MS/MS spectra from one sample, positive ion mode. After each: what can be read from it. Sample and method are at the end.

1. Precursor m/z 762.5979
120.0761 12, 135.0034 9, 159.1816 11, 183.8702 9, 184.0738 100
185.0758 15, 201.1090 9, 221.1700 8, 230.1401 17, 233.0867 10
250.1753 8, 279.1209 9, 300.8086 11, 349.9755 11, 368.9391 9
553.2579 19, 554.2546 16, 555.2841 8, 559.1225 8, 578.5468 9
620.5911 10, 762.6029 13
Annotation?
PC 34:0, C42H84NO8P, [M+H]+; phosphatidylcholine by its class-specific fragments. Only the total of carbons and double bonds is known. Retention time: 530 s.

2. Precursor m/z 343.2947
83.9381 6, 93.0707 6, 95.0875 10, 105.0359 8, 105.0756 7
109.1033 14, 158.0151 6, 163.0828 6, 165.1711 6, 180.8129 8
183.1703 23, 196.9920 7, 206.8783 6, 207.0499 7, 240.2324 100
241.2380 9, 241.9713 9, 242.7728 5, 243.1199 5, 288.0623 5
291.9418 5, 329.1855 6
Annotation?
Composition C19H39N2O3+; not identified further. Likely class: Carboxylic acids and derivatives. Retention time: 329 s.

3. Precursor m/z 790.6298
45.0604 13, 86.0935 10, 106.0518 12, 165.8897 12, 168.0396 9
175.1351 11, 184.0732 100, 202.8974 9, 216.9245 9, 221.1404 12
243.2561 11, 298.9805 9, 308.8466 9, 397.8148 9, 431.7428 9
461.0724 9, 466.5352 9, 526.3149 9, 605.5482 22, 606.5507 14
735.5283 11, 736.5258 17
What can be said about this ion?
Level 3: PC 36:0 | C44H88NO8P | [M+H]+. Retention time: 621 s.

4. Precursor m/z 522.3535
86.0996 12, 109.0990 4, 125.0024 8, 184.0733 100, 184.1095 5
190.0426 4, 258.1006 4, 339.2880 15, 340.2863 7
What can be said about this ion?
Level 3: LPC 18:1 | C26H52NO7P | [M+H]+. Retention time: 409 s.

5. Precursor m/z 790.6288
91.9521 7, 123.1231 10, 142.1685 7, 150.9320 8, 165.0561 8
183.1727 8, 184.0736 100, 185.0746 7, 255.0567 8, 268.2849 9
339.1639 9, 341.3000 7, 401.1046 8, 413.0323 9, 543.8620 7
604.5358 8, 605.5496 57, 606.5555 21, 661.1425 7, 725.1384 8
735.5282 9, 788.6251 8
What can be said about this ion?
PC 36:0, C44H88NO8P, [M+H]+; phosphatidylcholine by its class-specific fragments. Retention time: 441 s.

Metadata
Organism: Homo sapiens
Instrument: maXis
Material: mouth rinse
Method: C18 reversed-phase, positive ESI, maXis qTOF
Title: Cross Sectional CF Sputum Samples
Keywords: cystic fibrosis, sputum
Repository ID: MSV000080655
